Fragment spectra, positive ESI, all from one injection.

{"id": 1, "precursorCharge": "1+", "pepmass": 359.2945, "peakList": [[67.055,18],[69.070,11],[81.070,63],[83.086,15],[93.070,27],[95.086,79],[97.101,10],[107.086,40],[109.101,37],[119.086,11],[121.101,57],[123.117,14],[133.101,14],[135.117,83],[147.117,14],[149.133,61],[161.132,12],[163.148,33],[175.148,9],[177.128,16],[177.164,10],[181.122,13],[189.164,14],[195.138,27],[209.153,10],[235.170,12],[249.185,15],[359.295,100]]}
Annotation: [M+H-H2O]+, C24H40O3, CC(CCC(=O)O)C1CCC2C3CCC4CC(O)CCC4(C)C3CCC12C, Lithocholic acid [level 2]. tR 396 s.
Assigned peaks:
- 67.055 C5H7+
- 69.070 C5H9+
- 81.070 C6H9+
- 83.086 C6H11+
- 93.070 C7H9+
- 95.086 C7H11+
- 97.101 C7H13+
- 107.086 C8H11+
- 109.101 C8H13+
- 119.086 C9H11+
- 121.101 C9H13+
- 123.117 C9H15+
- 133.101 C10H13+
- 135.117 C10H15+
- 147.117 C11H15+
- 149.133 C11H17+
- 161.132 C12H17+ loss of C12H22O2
- 163.148 C12H19+ loss of C12H20O2
- 175.148 C13H19+ loss of C11H20O2
- 177.128 C12H17O+ loss of C12H22O
- 177.164 C13H21+ loss of C11H18O2
- 181.122 C11H17O2+ loss of C13H22
- 189.164 C14H21+ loss of C10H18O2
- 195.138 C12H19O2+ loss of C12H20
- 209.153 C13H21O2+ loss of C11H18
- 235.170 C15H23O2+ loss of C9H16
- 249.185 C16H25O2+ loss of C8H14
- 359.295 C24H39O2+ precursor

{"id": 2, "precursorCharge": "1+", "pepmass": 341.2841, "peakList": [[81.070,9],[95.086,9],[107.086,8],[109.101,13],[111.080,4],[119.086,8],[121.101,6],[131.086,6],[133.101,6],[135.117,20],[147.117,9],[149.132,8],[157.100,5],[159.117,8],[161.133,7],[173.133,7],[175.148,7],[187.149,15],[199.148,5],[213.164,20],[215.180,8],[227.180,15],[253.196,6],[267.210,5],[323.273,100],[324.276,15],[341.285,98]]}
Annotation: Composition C24H37O+; not identified further. Likely class: Steroids and steroid derivatives. tR 396 s.
Assigned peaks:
- 81.070 C6H9+
- 95.086 C7H11+
- 107.086 C8H11+
- 109.101 C8H13+
- 111.080 C7H11O+
- 119.086 C9H11+
- 121.101 C9H13+
- 131.086 C10H11+
- 133.101 C10H13+
- 135.117 C10H15+
- 147.117 C11H15+ loss of C13H22O
- 149.132 C11H17+ loss of C13H20O
- 159.117 C12H15+ loss of C12H22O
- 161.133 C12H17+ loss of C12H20O
- 173.133 C13H17+ loss of C11H20O
- 175.148 C13H19+ loss of C11H18O
- 187.149 C14H19+ loss of C10H18O
- 199.148 C15H19+ loss of C9H18O
- 213.164 C16H21+ loss of C8H16O
- 215.180 C16H23+ loss of C8H14O
- 227.180 C17H23+ loss of C7H14O
- 253.196 C19H25+ loss of C5H12O
- 267.210 C20H27+ loss of C4H10O
- 323.273 C24H35+ loss of H2O
- 341.285 C24H37O+ precursor

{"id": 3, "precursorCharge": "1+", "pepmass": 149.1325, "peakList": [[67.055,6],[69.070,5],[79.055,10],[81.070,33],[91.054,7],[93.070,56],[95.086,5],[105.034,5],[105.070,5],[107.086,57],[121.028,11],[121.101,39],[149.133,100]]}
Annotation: Composition C11H17+; not identified further. tR 396 s.
Assigned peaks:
- 67.055 C5H7+ loss of C6H10
- 69.070 C5H9+ loss of C6H8
- 79.055 C6H7+ loss of C5H10
- 81.070 C6H9+ loss of C5H8
- 91.054 C7H7+ loss of C4H10
- 93.070 C7H9+ loss of C4H8
- 95.086 C7H11+ loss of C4H6
- 105.070 C8H9+ loss of C3H8
- 107.086 C8H11+ loss of C3H6
- 121.101 C9H13+ loss of C2H4
- 149.133 C11H17+ precursor

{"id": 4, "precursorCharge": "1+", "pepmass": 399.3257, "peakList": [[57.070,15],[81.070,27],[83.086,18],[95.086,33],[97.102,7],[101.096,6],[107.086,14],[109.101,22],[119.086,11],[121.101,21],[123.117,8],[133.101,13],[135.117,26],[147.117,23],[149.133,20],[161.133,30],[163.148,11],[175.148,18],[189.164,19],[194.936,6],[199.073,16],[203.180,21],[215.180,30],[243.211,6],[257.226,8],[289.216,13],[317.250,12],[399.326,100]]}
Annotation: C27H43O2+; most likely C27H46O4 as [M+H-2H2O]+. No structure assigned. tR 402 s.
Assigned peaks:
- 57.070 C4H9+
- 81.070 C6H9+
- 83.086 C6H11+
- 95.086 C7H11+
- 97.102 C7H13+
- 101.096 C6H13O+
- 107.086 C8H11+
- 109.101 C8H13+
- 119.086 C9H11+
- 121.101 C9H13+
- 123.117 C9H15+
- 133.101 C10H13+
- 135.117 C10H15+
- 147.117 C11H15+
- 149.133 C11H17+
- 161.133 C12H17+
- 163.148 C12H19+
- 175.148 C13H19+
- 189.164 C14H21+
- 203.180 C15H23+ loss of C12H20O2
- 215.180 C16H23+ loss of C11H20O2
- 243.211 C18H27+ loss of C9H16O2
- 257.226 C19H29+ loss of C8H14O2
- 289.216 C19H29O2+ loss of C8H14
- 399.326 C27H43O2+ precursor
Chance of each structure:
- 3beta,7beta-Dihydroxy-5beta-cholestan-26-oic acid, CC(CCCC(C)C1CCC2C3C(O)CC4CC(O)CCC4(C)C3CCC12C)C(=O)O as [M+H-2H2O]+: 0.21
- 3-hydroxy-5-cholestenoic acid, CC(CCCC(C)C1CCC2C3CC=C4CC(O)CCC4(C)C3CCC12C)C(=O)O as [M+H-H2O]+: 0.20
- not listed: 0.59

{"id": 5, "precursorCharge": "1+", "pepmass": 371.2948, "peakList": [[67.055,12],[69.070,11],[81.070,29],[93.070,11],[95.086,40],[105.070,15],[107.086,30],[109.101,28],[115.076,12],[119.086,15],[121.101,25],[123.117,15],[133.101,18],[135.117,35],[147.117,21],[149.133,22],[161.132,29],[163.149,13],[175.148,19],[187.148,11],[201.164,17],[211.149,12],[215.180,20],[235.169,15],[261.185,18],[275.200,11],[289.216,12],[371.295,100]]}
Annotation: Composition C25H39O2+; not identified further. Likely class: Steroids and steroid derivatives. tR 402 s.
Assigned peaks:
- 67.055 C5H7+
- 69.070 C5H9+
- 81.070 C6H9+
- 93.070 C7H9+
- 95.086 C7H11+
- 105.070 C8H9+
- 107.086 C8H11+
- 109.101 C8H13+
- 115.076 C6H11O2+
- 119.086 C9H11+
- 121.101 C9H13+
- 123.117 C9H15+
- 133.101 C10H13+
- 135.117 C10H15+
- 147.117 C11H15+
- 149.133 C11H17+
- 161.132 C12H17+
- 163.149 C12H19+
- 175.148 C13H19+ loss of C12H20O2
- 187.148 C14H19+ loss of C11H20O2
- 201.164 C15H21+ loss of C10H18O2
- 215.180 C16H23+ loss of C9H16O2
- 235.169 C15H23O2+ loss of C10H16
- 261.185 C17H25O2+ loss of C8H14
- 275.200 C18H27O2+ loss of C7H12
- 289.216 C19H29O2+ loss of C6H10
- 371.295 C25H39O2+ precursor

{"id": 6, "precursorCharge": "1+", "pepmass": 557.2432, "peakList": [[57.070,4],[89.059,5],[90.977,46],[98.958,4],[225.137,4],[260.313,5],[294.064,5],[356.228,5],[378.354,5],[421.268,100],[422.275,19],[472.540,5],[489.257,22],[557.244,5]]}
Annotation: No confident match or formula. tR 403 s.

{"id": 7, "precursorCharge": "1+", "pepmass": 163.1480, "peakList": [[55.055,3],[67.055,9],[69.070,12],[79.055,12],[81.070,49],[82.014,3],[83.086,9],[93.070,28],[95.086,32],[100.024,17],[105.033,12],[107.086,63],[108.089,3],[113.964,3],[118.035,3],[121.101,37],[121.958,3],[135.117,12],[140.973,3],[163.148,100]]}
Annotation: Composition C12H19+; not identified further. tR 404 s.
Assigned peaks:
- 55.055 C4H7+ loss of C8H12
- 67.055 C5H7+ loss of C7H12
- 69.070 C5H9+ loss of C7H10
- 79.055 C6H7+ loss of C6H12
- 81.070 C6H9+ loss of C6H10
- 83.086 C6H11+ loss of C6H8
- 93.070 C7H9+ loss of C5H10
- 95.086 C7H11+ loss of C5H8
- 107.086 C8H11+ loss of C4H8
- 121.101 C9H13+ loss of C3H6
- 135.117 C10H15+ loss of C2H4
- 163.148 C12H19+ precursor

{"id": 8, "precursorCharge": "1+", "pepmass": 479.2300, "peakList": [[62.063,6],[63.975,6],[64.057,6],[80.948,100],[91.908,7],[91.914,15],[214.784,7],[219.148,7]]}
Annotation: Unassigned. tR 406 s.

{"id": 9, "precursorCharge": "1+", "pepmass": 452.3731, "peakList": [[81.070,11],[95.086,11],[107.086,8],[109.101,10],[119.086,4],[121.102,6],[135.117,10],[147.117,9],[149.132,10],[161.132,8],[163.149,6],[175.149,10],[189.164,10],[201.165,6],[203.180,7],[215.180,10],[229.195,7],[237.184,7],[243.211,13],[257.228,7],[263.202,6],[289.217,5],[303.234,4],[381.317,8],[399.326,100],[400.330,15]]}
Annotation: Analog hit: ChenoDeoxyCholic acid | CC(CCC(=O)O)C1CCC2C3C(O)CC4CC(O)CCC4(C)C3CCC12C | [M+NH4]+ | delta +42.0470 | +C3H6. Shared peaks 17, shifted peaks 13. Formula C27H46O4, [M+NH4]+. The link is tentative. tR 407 s.
Assigned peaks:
- 81.070 C6H9+
- 95.086 C7H11+
- 107.086 C8H11+
- 109.101 C8H13+
- 119.086 C9H11+
- 121.102 C9H13+
- 135.117 C10H15+
- 147.117 C11H15+
- 149.132 C11H17+
- 161.132 C12H17+
- 163.149 C12H19+
- 175.149 C13H19+
- 189.164 C14H21+
- 201.165 C15H21+
- 203.180 C15H23+
- 215.180 C16H23+
- 229.195 C17H25+
- 237.184 C15H25O2+
- 243.211 C18H27+
- 263.202 C17H27O2+ loss of C10H23NO2
- 399.326 C27H43O2+ loss of 2 H2O + NH3

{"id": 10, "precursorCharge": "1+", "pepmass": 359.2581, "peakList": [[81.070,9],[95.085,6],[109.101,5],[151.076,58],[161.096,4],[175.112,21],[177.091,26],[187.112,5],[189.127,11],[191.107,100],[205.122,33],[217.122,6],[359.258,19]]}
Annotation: Composition C23H35O3+; not identified further. tR 409 s.
Assigned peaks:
- 81.070 C6H9+
- 95.085 C7H11+
- 109.101 C8H13+
- 151.076 C9H11O2+
- 161.096 C11H13O+ loss of C12H22O2
- 175.112 C12H15O+ loss of C11H20O2
- 177.091 C11H13O2+ loss of C12H22O
- 187.112 C13H15O+ loss of C10H20O2
- 189.127 C13H17O+ loss of C10H18O2
- 191.107 C12H15O2+ loss of C11H20O
- 205.122 C13H17O2+ loss of C10H18O
- 217.122 C14H17O2+ loss of C9H18O
- 359.258 C23H35O3+ precursor

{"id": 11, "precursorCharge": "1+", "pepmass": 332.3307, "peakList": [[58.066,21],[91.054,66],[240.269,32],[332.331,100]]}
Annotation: Composition C23H42N+; not identified further. Likely class: Benzene and substituted derivatives. tR 410 s.
Assigned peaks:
- 58.066 C3H8N+
- 91.054 C7H7+
- 240.269 C16H34N+ loss of C7H8
- 332.331 C23H42N+ precursor

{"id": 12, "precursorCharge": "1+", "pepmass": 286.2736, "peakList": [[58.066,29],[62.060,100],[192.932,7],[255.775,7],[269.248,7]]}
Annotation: [M+H]+ of NAE 15:0, C17H35NO2 (rule-based lipid annotation). tR 411 s.
Assigned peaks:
- 58.066 C3H8N+
- 62.060 C2H8NO+
- 269.248 C17H33O2+ loss of NH3

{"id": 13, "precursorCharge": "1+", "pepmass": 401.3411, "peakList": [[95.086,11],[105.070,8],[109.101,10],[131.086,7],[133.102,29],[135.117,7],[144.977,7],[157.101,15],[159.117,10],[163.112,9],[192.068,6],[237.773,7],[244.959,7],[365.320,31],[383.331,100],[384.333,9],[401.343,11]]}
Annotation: Composition C27H45O2+; not identified further. tR 413 s.
Assigned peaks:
- 95.086 C7H11+
- 105.070 C8H9+
- 109.101 C8H13+
- 131.086 C10H11+
- 133.102 C10H13+
- 135.117 C10H15+
- 157.101 C12H13+
- 159.117 C12H15+
- 163.112 C11H15O+
- 365.320 C27H41+ loss of 2 H2O
- 383.331 C27H43O+ loss of H2O
- 401.343 C27H45O2+ precursor

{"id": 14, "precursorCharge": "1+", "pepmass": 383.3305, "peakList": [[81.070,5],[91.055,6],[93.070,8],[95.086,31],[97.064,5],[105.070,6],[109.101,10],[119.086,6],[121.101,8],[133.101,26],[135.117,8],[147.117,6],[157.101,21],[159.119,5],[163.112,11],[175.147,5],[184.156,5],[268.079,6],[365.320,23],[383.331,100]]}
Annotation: Composition C27H43O+; not identified further. Likely class: Steroids and steroid derivatives. tR 414 s.
Assigned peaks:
- 81.070 C6H9+
- 91.055 C7H7+
- 93.070 C7H9+
- 95.086 C7H11+
- 97.064 C6H9O+
- 105.070 C8H9+
- 109.101 C8H13+
- 119.086 C9H11+
- 121.101 C9H13+
- 133.101 C10H13+
- 135.117 C10H15+
- 147.117 C11H15+
- 157.101 C12H13+
- 163.112 C11H15O+
- 365.320 C27H41+ loss of H2O
- 383.331 C27H43O+ precursor

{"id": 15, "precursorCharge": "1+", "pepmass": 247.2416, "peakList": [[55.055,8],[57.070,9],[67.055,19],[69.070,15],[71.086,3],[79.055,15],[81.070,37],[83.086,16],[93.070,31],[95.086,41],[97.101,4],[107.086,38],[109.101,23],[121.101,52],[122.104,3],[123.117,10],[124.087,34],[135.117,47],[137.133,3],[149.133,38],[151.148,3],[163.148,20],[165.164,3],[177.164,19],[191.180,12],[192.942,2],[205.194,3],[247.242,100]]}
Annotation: Composition C18H31+; not identified further. tR 417 s.
Assigned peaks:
- 55.055 C4H7+ loss of C14H24
- 57.070 C4H9+ loss of C14H22
- 67.055 C5H7+ loss of C13H24
- 69.070 C5H9+ loss of C13H22
- 71.086 C5H11+ loss of C13H20
- 79.055 C6H7+ loss of C12H24
- 81.070 C6H9+ loss of C12H22
- 83.086 C6H11+ loss of C12H20
- 93.070 C7H9+ loss of C11H22
- 95.086 C7H11+ loss of C11H20
- 97.101 C7H13+ loss of C11H18
- 107.086 C8H11+ loss of C10H20
- 109.101 C8H13+ loss of C10H18
- 121.101 C9H13+ loss of C9H18
- 123.117 C9H15+ loss of C9H16
- 135.117 C10H15+ loss of C8H16
- 137.133 C10H17+ loss of C8H14
- 149.133 C11H17+ loss of C7H14
- 151.148 C11H19+ loss of C7H12
- 163.148 C12H19+ loss of C6H12
- 165.164 C12H21+ loss of C6H10
- 177.164 C13H21+ loss of C5H10
- 191.180 C14H23+ loss of C4H8
- 205.194 C15H25+ loss of C3H6
- 247.242 C18H31+ precursor

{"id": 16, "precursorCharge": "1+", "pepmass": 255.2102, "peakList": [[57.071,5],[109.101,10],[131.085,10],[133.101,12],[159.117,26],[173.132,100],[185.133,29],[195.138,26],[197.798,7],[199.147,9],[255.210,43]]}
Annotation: Composition C19H27+; not identified further. tR 417 s.
Assigned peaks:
- 57.071 C4H9+ loss of C15H18
- 109.101 C8H13+ loss of C11H14
- 131.085 C10H11+ loss of C9H16
- 133.101 C10H13+ loss of C9H14
- 159.117 C12H15+ loss of C7H12
- 173.132 C13H17+ loss of C6H10
- 185.133 C14H17+ loss of C5H10
- 255.210 C19H27+ precursor
Chance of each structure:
- 18-Norabieta-8,11,13-trien-4-ol, CC(C)c1ccc2c(c1)CCC1C(C)(O)CCCC21C as [M+H-H2O]+: 0.30
- C=C1CCCC2(C)c3ccc(C(C)C)cc3CCC12 as [M+H]+: 0.17
- CC1=CCC2(C)c3ccc(C(C)C)cc3CCC2C1 as [M+H]+: 0.04
- not listed: 0.49

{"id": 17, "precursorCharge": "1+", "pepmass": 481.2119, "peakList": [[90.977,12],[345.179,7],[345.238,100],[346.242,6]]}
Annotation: Not annotated. tR 419 s.

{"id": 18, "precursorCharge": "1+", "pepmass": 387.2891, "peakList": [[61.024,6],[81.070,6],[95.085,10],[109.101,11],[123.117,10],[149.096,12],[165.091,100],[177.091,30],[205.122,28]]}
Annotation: Composition C25H39O3+; not identified further. tR 427 s.
Assigned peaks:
- 81.070 C6H9+
- 95.085 C7H11+
- 109.101 C8H13+
- 123.117 C9H15+
- 149.096 C10H13O+
- 165.091 C10H13O2+
- 177.091 C11H13O2+
- 205.122 C13H17O2+ loss of C12H22O

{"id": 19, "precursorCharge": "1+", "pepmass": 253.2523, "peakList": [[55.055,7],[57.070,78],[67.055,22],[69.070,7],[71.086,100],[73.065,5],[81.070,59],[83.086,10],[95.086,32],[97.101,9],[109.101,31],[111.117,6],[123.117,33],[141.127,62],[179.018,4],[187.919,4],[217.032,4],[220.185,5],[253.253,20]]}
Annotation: Composition C17H33O+; not identified further. Likely class: Fatty Acyls. tR 428 s.
Assigned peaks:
- 55.055 C4H7+ loss of C13H26O
- 57.070 C4H9+ loss of C13H24O
- 67.055 C5H7+ loss of C12H26O
- 69.070 C5H9+ loss of C12H24O
- 71.086 C5H11+ loss of C12H22O
- 73.065 C4H9O+ loss of C13H24
- 81.070 C6H9+ loss of C11H24O
- 83.086 C6H11+ loss of C11H22O
- 95.086 C7H11+ loss of C10H22O
- 97.101 C7H13+ loss of C10H20O
- 109.101 C8H13+ loss of C9H20O
- 111.117 C8H15+ loss of C9H18O
- 123.117 C9H15+ loss of C8H18O
- 141.127 C9H17O+ loss of C8H16
- 253.253 C17H33O+ precursor

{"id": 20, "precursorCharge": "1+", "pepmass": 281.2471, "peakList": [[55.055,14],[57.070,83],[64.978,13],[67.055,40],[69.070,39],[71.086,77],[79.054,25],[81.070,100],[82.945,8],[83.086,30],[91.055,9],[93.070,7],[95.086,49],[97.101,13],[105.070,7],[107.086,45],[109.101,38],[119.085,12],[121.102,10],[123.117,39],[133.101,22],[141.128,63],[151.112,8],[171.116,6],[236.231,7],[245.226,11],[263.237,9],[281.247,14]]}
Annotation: Composition C18H33O2+; not identified further. Likely class: Fatty Acyls. tR 428 s.
Assigned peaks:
- 55.055 C4H7+
- 57.070 C4H9+
- 67.055 C5H7+
- 69.070 C5H9+
- 71.086 C5H11+
- 79.054 C6H7+
- 81.070 C6H9+
- 83.086 C6H11+ loss of C12H22O2
- 91.055 C7H7+ loss of C11H26O2
- 93.070 C7H9+ loss of C11H24O2
- 95.086 C7H11+ loss of C11H22O2
- 97.101 C7H13+ loss of C11H20O2
- 105.070 C8H9+ loss of C10H24O2
- 107.086 C8H11+ loss of C10H22O2
- 109.101 C8H13+ loss of C10H20O2
- 119.085 C9H11+ loss of C9H22O2
- 121.102 C9H13+ loss of C9H20O2
- 123.117 C9H15+ loss of C9H18O2
- 133.101 C10H13+ loss of C8H20O2
- 141.128 C9H17O+ loss of C9H16O
- 151.112 C10H15O+ loss of C8H18O
- 245.226 C18H29+ loss of 2 H2O
- 263.237 C18H31O+ loss of H2O
- 281.247 C18H33O2+ precursor

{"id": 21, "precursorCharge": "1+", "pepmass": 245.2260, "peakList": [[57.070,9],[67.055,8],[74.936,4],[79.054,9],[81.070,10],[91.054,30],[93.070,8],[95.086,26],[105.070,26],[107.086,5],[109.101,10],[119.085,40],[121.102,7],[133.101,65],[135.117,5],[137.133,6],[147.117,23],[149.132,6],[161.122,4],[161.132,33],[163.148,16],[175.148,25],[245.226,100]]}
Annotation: Composition C18H29+; not identified further. tR 429 s.
Assigned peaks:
- 57.070 C4H9+ loss of C14H20
- 67.055 C5H7+ loss of C13H22
- 79.054 C6H7+ loss of C12H22
- 81.070 C6H9+ loss of C12H20
- 91.054 C7H7+ loss of C11H22
- 93.070 C7H9+ loss of C11H20
- 95.086 C7H11+ loss of C11H18
- 105.070 C8H9+ loss of C10H20
- 107.086 C8H11+ loss of C10H18
- 109.101 C8H13+ loss of C10H16
- 119.085 C9H11+ loss of C9H18
- 121.102 C9H13+ loss of C9H16
- 133.101 C10H13+ loss of C8H16
- 135.117 C10H15+ loss of C8H14
- 137.133 C10H17+ loss of C8H12
- 147.117 C11H15+ loss of C7H14
- 161.132 C12H17+ loss of C6H12
- 163.148 C12H19+ loss of C6H10
- 175.148 C13H19+ loss of C5H10
- 245.226 C18H29+ precursor

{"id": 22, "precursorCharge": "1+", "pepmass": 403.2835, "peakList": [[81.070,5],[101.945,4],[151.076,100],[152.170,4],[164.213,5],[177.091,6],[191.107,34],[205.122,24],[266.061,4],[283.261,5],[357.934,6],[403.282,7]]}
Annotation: Composition C25H39O4+; not identified further. tR 430 s.
Assigned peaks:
- 81.070 C6H9+
- 151.076 C9H11O2+
- 177.091 C11H13O2+
- 191.107 C12H15O2+
- 205.122 C13H17O2+ loss of C12H22O2
- 403.282 C25H39O4+ precursor

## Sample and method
Species: Rattus norvegicus
Mass spectrometer: Q Exactive
Preparation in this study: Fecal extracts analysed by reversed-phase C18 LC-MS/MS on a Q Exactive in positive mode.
Sample: setting: normal light-dark cycle; material: feces; treatment: control diet
Data set: ONR Primary - Rat - fecal
